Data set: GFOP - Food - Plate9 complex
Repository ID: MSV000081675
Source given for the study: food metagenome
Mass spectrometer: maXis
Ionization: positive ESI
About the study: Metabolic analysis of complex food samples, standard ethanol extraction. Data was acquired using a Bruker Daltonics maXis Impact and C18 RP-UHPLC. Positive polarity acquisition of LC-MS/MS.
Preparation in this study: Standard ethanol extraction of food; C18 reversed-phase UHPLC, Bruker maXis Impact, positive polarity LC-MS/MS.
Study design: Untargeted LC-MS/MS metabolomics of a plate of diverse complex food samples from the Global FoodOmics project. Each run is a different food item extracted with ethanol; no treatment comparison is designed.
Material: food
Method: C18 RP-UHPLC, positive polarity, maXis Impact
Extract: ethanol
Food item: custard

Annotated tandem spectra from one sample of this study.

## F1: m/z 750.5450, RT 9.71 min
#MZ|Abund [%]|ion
184.0728|100|C5H15NO4P+
361.2727|74|
387.2900|31|C25H39O3+
390.2776|23|C20H41NO4P+
362.2741|21|
709.3783|16|
609.5301|13|
203.1796|12|C15H23+
364.2633|12|C25H34NO+
613.5189|12|C40H69O4+
Annotation?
Composition C43H77NO7P+; not identified further. Likely class: Glycerophospholipids.

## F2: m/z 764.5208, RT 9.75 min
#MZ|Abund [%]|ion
184.0742|100|
625.5231|57|
164.0088|51|C2H8NNaO4P+
623.5021|48|C39H68NaO4+
764.5195|46|C41H76NNaO8P+ (precursor)
601.5175|29|C37H70NaO4+
721.4797|27|C39H71NaO8P+ (loss of C2H5N)
120.9671|24|
624.5015|17|
602.5298|14|
What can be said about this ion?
Composition C41H76NNaO8P+; not identified further. Likely class: Glycerophospholipids.

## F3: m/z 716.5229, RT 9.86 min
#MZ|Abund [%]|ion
575.5035|100|C37H67O4+
184.0741|63|C5H15NO4P+
576.5050|39|
577.5140|11|
306.2792|8|C20H36NO+
313.2745|6|C19H37O3+
109.1018|5|C8H13+
263.2353|4|
337.2760|4|
185.0763|4|
What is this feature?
Composition C39H75NO8P+; not identified further. Likely class: Glycerophospholipids.

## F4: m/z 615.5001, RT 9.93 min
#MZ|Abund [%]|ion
615.4979|100|C39H67O5+ (precursor)
337.2747|41|C21H37O3+
335.2584|41|C21H35O3+
597.4885|25|C39H65O4+ (loss of H2O)
261.2209|24|C18H29O+
135.1170|17|C10H15+
109.1009|14|C8H13+
121.1008|14|C9H13+
598.4928|12|
149.1311|12|
Identity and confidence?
Ion formula probably C39H67O5+.

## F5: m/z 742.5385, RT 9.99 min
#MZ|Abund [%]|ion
601.5192|100|C39H69O4+
602.5231|42|
184.0737|19|C5H15NO4P+
603.5272|11|
306.2790|4|
265.2505|4|
263.2387|3|
339.2899|3|
135.1173|3|
337.2732|3|
What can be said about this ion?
Composition C41H77NO8P+; not identified further. Likely class: Glycerophospholipids.

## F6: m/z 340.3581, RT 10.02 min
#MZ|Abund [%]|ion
340.3578|100|C22H46NO+ (precursor)
88.0759|12|C4H10NO+
338.3432|2|
184.0735|1|
270.3163|1|C18H40N+ (loss of C4H6O)
89.0785|1|
What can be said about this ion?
Likely formula C22H45NO ([M+H]+, ion C22H46NO+).
Chance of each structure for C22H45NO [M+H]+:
- N-octadecylbutanamide, CCCCCCCCCCCCCCCCCCNC(=O)CCC (0.11)
- 4-octadecylmorpholine, CCCCCCCCCCCCCCCCCCN1CCOCC1 (0.06)
- 2-methyl-N-octadecylpropanamide, CCCCCCCCCCCCCCCCCCNC(=O)C(C)C (0.03)
- something else (0.80)

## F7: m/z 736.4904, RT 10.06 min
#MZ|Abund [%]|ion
595.4734|100|C39H63O4+
596.4777|36|
184.0736|26|C5H15NO4P+
601.5201|25|C39H69O4+
597.4821|12|
733.5947|10|
437.3597|6|
285.2431|6|C17H33O3+
354.2795|5|C24H36NO+
439.3726|5|
What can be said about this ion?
Composition C41H71NO8P+; not identified further. Likely class: Glycerophospholipids.

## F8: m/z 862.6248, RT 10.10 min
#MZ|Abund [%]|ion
264.2690|100|C18H34N+
520.5091|78|C34H66NO2+
521.5129|31|
265.2724|22|
282.2790|17|C18H36NO+
502.4990|16|C34H64NO+
844.6135|15|C46H86NO12+ (loss of H2O)
845.6178|8|
252.2690|8|C17H34N+
522.5153|6|
What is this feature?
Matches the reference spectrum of Hex2Cer 18:1;O2/16:0: C46H87NO13, ion [M+H]+. Belongs to dihexosylceramide.

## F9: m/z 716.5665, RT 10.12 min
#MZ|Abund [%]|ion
536.5049|100|C34H66NO3+
537.5085|36|
554.5145|29|C34H68NO4+
282.2790|25|C18H36NO+
184.0737|16|C9H12O4+•
272.2573|11|
264.2682|11|C18H34N+
555.5171|10|
575.5043|10|C37H67O4+
538.5123|8|
Identity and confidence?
Likely formula C40H77NO9 ([M+H]+, ion C40H78NO9+). Likely class: Sphingolipids.

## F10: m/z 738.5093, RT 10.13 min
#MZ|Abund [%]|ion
597.4886|100|C39H65O4+
598.4917|51|
601.5193|34|C39H69O4+
599.4942|10|
602.5223|8|
184.0744|7|C5H15NO4P+
306.2793|6|C20H36NO+
263.2373|6|C18H31O+
337.2753|5|C21H37O3+
121.1020|4|C9H13+
Annotation?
Composition C41H73NO8P+; not identified further. Likely class: Glycerophospholipids.

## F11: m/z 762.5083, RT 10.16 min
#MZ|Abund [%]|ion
621.4884|100|C41H65O4+
184.0739|57|C5H15NO4P+
622.4915|37|
575.5046|19|C37H67O4+
623.4978|15|
601.5179|11|
164.0105|9|C4H7NO4P+
619.4734|9|C41H63O4+
237.2221|8|C16H29O+
120.9676|7|
Annotation?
Composition C43H73NO8P+; not identified further. Likely class: Glycerophospholipids.

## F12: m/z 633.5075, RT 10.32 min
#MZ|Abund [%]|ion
633.5072|100|C37H70NaO6+ (precursor)
495.4386|10|C29H60NaO4+
383.3185|9|
355.2820|8|C19H40NaO4+
377.2664|6|C21H38NaO4+
496.4493|5|
411.3492|5|C25H47O4+
405.2996|5|C23H42NaO4+
517.4180|4|
356.2885|3|
Best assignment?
Likely formula C37H70O6 ([M+Na]+, ion C37H70NaO6+). Likely class: Glycerolipids.

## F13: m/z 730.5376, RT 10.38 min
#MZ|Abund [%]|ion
184.0737|100|C5H15NO4P+
589.5190|42|C38H69O4+
590.5210|16|
728.5291|13|
146.9793|10|
669.4449|10|
185.0760|6|
337.2741|6|C21H37O3+
670.4548|5|
545.4604|5|
Which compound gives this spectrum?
Composition C40H77NO8P+; not identified further. Likely class: Glycerophospholipids.

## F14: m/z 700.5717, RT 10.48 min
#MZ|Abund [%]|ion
264.2693|100|C18H34N+
265.2726|20|
520.5092|15|C34H66NO2+
282.2793|14|C18H36NO+
184.0733|11|
252.2694|10|C17H34N+
682.5637|8|C40H76NO7+ (loss of H2O)
502.4992|6|C34H64NO+
521.5104|5|
283.2825|3|
Best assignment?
HexCer 18:1;O2/16:0, C40H77NO8, [M+H]+; hexosylceramide by its class-specific fragments. Double-bond positions are not determined.

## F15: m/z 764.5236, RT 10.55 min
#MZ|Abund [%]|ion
623.5037|100|C41H67O4+
624.5085|49|
337.2753|29|C21H37O3+
627.5350|17|C41H71O4+
184.0740|12|C5H15NO4P+
625.5105|10|
330.2800|7|C22H36NO+
203.1804|6|C15H23+
263.2402|6|
628.5404|5|
Best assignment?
Composition C43H75NO8P+; not identified further. Likely class: Glycerophospholipids.

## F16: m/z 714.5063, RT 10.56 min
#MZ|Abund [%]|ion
573.4892|100|C37H65O4+
574.4918|38|
575.5012|13|
184.0735|10|C5H15NO4P+
306.2773|7|
263.2337|5|
237.2191|4|
95.0861|4|C7H11+
337.2730|4|
712.4756|3|
Identity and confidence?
Composition C39H73NO8P+; not identified further. Likely class: Glycerophospholipids.

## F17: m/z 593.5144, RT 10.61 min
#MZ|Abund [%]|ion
313.2747|100|C19H37O3+
337.2751|80|C21H37O3+
575.5040|27|C37H67O4+ (loss of H2O)
314.2788|24|
338.2784|19|
263.2382|15|C18H31O+
576.5060|11|
109.1018|9|C8H13+
95.0865|8|C7H11+
245.2284|7|
Identity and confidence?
Likely formula C37H68O5 ([M+H]+, ion C37H69O5+). Likely class: Glycerolipids.

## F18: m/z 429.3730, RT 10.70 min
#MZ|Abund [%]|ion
165.0916|100|C10H13O2+
177.0914|30|C11H13O2+
163.1125|23|C11H15O+
429.3775|23|C29H49O2+ (precursor)
191.1071|21|C12H15O2+
167.0707|18|
205.1225|18|C13H17O2+
149.0962|18|C10H13O+
219.1382|11|C14H19O2+
166.0908|11|
What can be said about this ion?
Composition C29H49O2+; not identified further. Likely class: Prenol lipids.
Chance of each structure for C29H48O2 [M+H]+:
- Cc1c(C)c2c(c(C)c1O)CCC(C)(C=CCC(C)CCCC(C)CCCC(C)C)O2 (0.26)
- something else (0.74)

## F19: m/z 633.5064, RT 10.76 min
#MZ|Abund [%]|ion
633.5065|100|C37H70NaO6+ (precursor)
355.2852|11|C21H39O4+
523.4744|10|C33H63O4+
383.3156|8|C23H43O4+
545.4526|6|
377.2666|5|C21H38NaO4+
524.4797|4|
405.2985|4|C23H42NaO4+
356.2885|2|
384.3180|2|
What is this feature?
Likely formula C37H70O6 ([M+Na]+, ion C37H70NaO6+). Likely class: Glycerolipids.

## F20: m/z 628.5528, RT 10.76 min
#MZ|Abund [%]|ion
355.2843|100|C21H39O4+
383.3170|90|C23H43O4+
523.4723|76|C33H63O4+
524.4775|19|
211.2068|19|C14H27O+
327.2532|19|C19H35O4+
356.2876|16|
384.3261|15|
239.2374|15|C16H31O+
625.0367|15|
Annotation?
Likely formula C37H70O6 ([M+NH4]+, ion C37H74NO6+). Likely class: Glycerolipids.

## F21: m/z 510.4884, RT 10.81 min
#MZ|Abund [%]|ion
236.2378|100|C16H30N+
264.2690|39|C18H34N+
254.2468|20|
508.5790|18|
237.2415|17|
224.2369|15|C15H30N+
282.2787|10|C18H36NO+
265.2701|9|
507.3347|6|
255.2524|5|
Identity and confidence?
Level 3: Cer 32:1;O2 | C32H63NO3 | [M+H]+.

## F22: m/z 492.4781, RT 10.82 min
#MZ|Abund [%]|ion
236.2391|100|
256.2629|56|
478.5012|53|
224.2375|48|C15H30N+
264.2684|47|C18H34N+
What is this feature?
Level 3: Cer 32:1;O2 | C32H63NO3 | [M+H-H2O]+.

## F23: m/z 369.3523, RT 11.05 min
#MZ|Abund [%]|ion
147.1166|100|C11H15+
161.1334|72|C12H17+
369.3532|56|C27H45+ (precursor)
109.1013|46|C8H13+
135.1168|36|C10H15+
133.1015|33|C10H13+
175.1489|33|C13H19+
95.0860|29|C7H11+
119.0863|28|C9H11+
149.1335|27|C11H17+
What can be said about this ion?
Composition C27H45+; not identified further. Likely class: Steroids and steroid derivatives.

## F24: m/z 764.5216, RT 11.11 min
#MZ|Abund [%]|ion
623.5034|100|
624.5072|49|
625.5106|10|
313.2744|5|C19H37O3+
354.2788|5|C24H36NO+
239.2374|3|
385.2742|3|
627.5356|3|
762.5037|3|
621.4928|3|
Which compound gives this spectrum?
phosphatidylethanolamine; PE 38:6; C43H74NO8P; [M+H]+.

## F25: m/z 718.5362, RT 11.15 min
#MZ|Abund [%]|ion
577.5204|100|C37H69O4+
578.5252|56|
574.4902|22|
575.5015|10|
239.2368|9|C16H31O+
308.2974|7|
573.4966|7|
659.5278|7|
337.2359|7|
716.5156|6|
Identity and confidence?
Composition C39H77NO8P+; not identified further. Likely class: Glycerophospholipids.

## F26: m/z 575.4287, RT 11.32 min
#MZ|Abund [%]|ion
575.4280|100|C33H60NaO6+ (precursor)
465.3935|16|
271.1909|14|C15H27O4+
293.1740|9|C15H26NaO4+
409.3363|6|
466.3983|5|
127.1123|5|C8H15O+
431.3178|4|
487.3754|4|C29H52NaO4+ (loss of C4H8O2)
437.3617|3|C25H50NaO4+
What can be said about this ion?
Likely formula C33H60O6 ([M+Na]+, ion C33H60NaO6+). Likely class: Glycerolipids.

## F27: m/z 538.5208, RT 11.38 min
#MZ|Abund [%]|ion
264.2690|100|C18H34N+
265.2732|21|
282.2792|17|C18H36NO+
252.2688|11|C17H34N+
283.2830|4|
520.5121|3|
536.6168|2|
253.2737|2|
What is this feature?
Fragments are those of a ceramide. Mass fits Cer 18:1;O2/16:0, C34H67NO3, as [M+H]+.

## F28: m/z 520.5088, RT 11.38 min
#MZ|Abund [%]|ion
264.2687|100|C18H34N+
265.2719|24|
282.2805|18|C18H36NO+
252.2713|12|
253.2690|4|
256.2605|3|
236.2352|3|
266.2748|3|
283.2806|3|
520.5018|3|
Identity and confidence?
Fragments are those of a ceramide. Mass fits Cer 18:1;O2/16:0, C34H67NO3, as [M+H-H2O]+. Double-bond positions are not determined.

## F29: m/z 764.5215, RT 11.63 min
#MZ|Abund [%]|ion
623.5051|100|C41H67O4+
624.5071|53|
625.5106|14|
164.0083|12|
761.6262|9|
762.5092|8|
354.2776|6|C17H41NO4P+
385.2718|6|C18H42O6P+
723.4952|6|C41H72O8P+ (loss of C2H3N)
603.5328|6|
What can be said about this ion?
Level 3: PE 38:6 | C43H74NO8P | [M+H]+. Sum composition; the individual chains are not resolved.
